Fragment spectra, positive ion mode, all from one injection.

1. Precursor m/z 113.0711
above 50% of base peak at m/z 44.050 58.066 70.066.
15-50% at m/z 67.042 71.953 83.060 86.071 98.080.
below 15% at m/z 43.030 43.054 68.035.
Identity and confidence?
Ion C5H9N2O+, likely [M+H]+ of C5H8N2O; structure open. Confidence 0.92. RT 47 s.
Annotated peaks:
  83.060 C4H7N2+ loss of CH2O
  70.066 C4H8N+ loss of HNCO
  44.050 C2H6N+ loss of C3H3NO
  43.054 C3H7+ loss of C2H2N2O

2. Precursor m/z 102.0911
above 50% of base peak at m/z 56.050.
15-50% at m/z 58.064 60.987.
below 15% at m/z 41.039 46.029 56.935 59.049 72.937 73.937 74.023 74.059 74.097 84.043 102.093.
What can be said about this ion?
Composition C5H12NO+; not identified further. Confidence 0.99. RT 97 s.
Annotated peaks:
  74.097 C4H12N+ loss of CO
  74.059 C3H8NO+ loss of C2H4
  59.049 C3H7O+ loss of C2H5N
  58.064 C3H8N+ loss of C2H4O
  56.050 C3H6N+ loss of C2H6O
  46.029 CH4NO+ loss of C4H8
  41.039 C3H5+ loss of C2H7NO

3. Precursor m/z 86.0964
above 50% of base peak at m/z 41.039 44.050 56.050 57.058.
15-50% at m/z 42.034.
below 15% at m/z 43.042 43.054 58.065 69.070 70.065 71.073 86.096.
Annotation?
Composition C5H12N+; not identified further. Confidence 1.00. RT 114 s.
Annotated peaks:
  86.096 C5H12N+ precursor
  70.065 C4H8N+ loss of CH4
  69.070 C5H9+ loss of NH3
  58.065 C3H8N+ loss of C2H4
  56.050 C3H6N+ loss of C2H6
  44.050 C2H6N+ loss of C3H6
  42.034 C2H4N+ loss of C3H8
  41.039 C3H5+ loss of C2H7N

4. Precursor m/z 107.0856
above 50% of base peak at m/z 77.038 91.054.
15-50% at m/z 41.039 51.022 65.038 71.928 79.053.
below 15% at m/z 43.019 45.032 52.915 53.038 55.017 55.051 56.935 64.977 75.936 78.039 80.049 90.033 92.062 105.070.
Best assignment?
Composition C8H11+; not identified further. Confidence 1.00. RT 523 s.
Annotated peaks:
  91.054 C7H7+ loss of CH4
  79.053 C6H7+ loss of C2H4
  77.038 C6H5+ loss of C2H6
  65.038 C5H5+ loss of C3H6
  53.038 C4H5+ loss of C4H6
  51.022 C4H3+ loss of C4H8
  41.039 C3H5+ loss of C5H6

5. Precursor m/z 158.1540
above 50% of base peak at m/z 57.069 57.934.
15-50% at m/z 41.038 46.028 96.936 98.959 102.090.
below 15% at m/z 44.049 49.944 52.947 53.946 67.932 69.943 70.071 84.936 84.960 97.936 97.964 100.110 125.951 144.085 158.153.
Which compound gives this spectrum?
Ion C9H20NO+, likely [M+H]+ of C9H19NO; structure open. Confidence 0.95. RT 537 s.
Chance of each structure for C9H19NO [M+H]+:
  N,N-dibutylformamide, CCCCN(C=O)CCCC, p=11%
  N,N-bis(2-methylpropyl)formamide, CC(C)CN(C=O)CC(C)C, p=6%
  other, p=83%
Annotated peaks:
  158.153 C9H20NO+ precursor
  102.090 C5H12NO+ loss of C4H8
  57.069 C4H9+
  46.028 CH4NO+
  44.049 C2H6N+
  41.038 C3H5+

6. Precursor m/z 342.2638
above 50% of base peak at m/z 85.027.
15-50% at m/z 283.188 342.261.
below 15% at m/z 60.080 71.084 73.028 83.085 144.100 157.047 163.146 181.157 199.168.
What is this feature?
Fragments are those of a acylcarnitine. Mass fits CAR 12:1, C19H35NO4, as [M+H]+. The chain is known only by its carbons and double bonds. RT 538 s.
Annotated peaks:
  342.261 C19H36NO4+ precursor
  283.188 C16H27O4+ loss of C3H9N
  199.168 C12H23O2+
  181.157 C12H21O+
  85.027 C4H5O2+
  60.080 C3H10N+

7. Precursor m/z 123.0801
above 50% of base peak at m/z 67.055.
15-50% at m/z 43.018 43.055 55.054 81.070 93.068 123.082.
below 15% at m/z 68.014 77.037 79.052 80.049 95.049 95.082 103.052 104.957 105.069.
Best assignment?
Composition C8H11O+; not identified further. Confidence 1.00. RT 585 s.
Annotated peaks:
  105.069 C8H9+ loss of H2O
  95.049 C6H7O+ loss of C2H4
  81.070 C6H9+ loss of C2H2O
  67.055 C5H7+ loss of C3H4O
  55.054 C4H7+ loss of C4H4O
  43.055 C3H7+ loss of C5H4O
  43.018 C2H3O+ loss of C6H8

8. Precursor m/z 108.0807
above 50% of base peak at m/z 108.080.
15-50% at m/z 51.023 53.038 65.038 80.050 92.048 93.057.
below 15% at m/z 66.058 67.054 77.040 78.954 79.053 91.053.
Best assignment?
Composition C7H10N+; not identified further. Confidence 0.99. RT 611 s.
Annotated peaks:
  108.080 C7H10N+ precursor
  93.057 C6H7N+•
  80.050 C5H6N+ loss of C2H4
  79.053 C6H7+ loss of CH3N
  67.054 C5H7+ loss of C2H3N
  65.038 C5H5+ loss of C2H5N
  53.038 C4H5+ loss of C3H5N
  51.023 C4H3+ loss of C3H7N

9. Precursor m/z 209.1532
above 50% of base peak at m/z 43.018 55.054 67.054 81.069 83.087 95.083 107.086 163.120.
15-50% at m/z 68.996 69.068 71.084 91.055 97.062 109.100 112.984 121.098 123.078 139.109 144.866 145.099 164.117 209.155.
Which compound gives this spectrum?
Composition C13H21O2+; not identified further. Confidence 0.96. RT 644 s.
Annotated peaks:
  209.155 C13H21O2+ precursor
  109.100 C8H13+
  107.086 C8H11+
  91.055 C7H7+
  81.069 C6H9+
  71.084 C5H11+
  68.996 C3HO2+
  67.054 C5H7+
  55.054 C4H7+
  43.018 C2H3O+

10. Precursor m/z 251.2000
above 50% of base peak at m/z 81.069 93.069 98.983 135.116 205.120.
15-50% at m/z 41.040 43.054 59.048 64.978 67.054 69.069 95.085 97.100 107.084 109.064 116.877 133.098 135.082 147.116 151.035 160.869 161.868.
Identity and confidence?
Composition C16H27O2+; not identified further. Confidence 0.95. RT 725 s.
Annotated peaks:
  147.116 C11H15+
  135.116 C10H15+
  109.064 C7H9O+
  97.100 C7H13+
  95.085 C7H11+
  93.069 C7H9+
  81.069 C6H9+
  69.069 C5H9+
  67.054 C5H7+
  59.048 C3H7O+
  43.054 C3H7+
  41.040 C3H5+

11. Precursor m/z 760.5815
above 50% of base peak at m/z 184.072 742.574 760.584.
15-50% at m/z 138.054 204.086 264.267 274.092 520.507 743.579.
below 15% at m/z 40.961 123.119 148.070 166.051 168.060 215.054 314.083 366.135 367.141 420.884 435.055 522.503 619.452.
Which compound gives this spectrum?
phosphatidylcholine; PC 34:1; C42H82NO8P; [M+H]+. RT 764 s.
Annotated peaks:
  760.584 C42H83NO8P+ precursor
  742.574 C42H81NO7P+ loss of H2O
  520.507 C34H66NO2+
  264.267 C18H34N+
  204.086 C8H14NO5+
  184.072 C5H15NO4P+
  166.051 C8H8NO3+
  138.054 C7H8NO2+

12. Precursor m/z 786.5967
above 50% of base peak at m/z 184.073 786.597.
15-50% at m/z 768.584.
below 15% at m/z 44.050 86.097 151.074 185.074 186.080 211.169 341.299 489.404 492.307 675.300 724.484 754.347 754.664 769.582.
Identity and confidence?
Lipid: PC 36:2 (C44H84NO8P, [M+H]+). RT 769 s.
Annotated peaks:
  786.597 C44H85NO8P+ precursor
  768.584 C44H83NO7P+ loss of H2O
  492.307 C24H47NO7P+
  489.404 C28H58O4P+
  211.169 C13H23O2+
  184.073 C5H15NO4P+
  86.097 C5H12N+

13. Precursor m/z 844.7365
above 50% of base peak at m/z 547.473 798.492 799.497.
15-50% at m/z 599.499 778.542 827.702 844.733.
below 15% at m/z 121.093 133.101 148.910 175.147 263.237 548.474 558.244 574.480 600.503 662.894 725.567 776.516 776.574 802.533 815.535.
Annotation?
[M+NH4]+ of TG 50:4, C53H94O6 (rule-based lipid annotation). RT 802 s.
Annotated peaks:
  844.733 C53H98NO6+ precursor
  599.499 C39H67O4+
  574.480 C36H64NO4+
  547.473 C35H63O4+
  263.237 C18H31O+
  175.147 C13H19+
  133.101 C10H13+

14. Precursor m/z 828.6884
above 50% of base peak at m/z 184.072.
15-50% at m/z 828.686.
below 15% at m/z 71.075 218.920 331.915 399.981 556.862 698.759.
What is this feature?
Lipid: PC O-40:2 (C48H94NO7P, [M+H]+). RT 1095 s.
Annotated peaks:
  828.686 C48H95NO7P+ precursor
  184.072 C5H15NO4P+

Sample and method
Source: Homo sapiens
MS platform: 6545 Q-TOF LC/MS
This injection: dose: 5 uL injection; method: reversed-phase LC
Study: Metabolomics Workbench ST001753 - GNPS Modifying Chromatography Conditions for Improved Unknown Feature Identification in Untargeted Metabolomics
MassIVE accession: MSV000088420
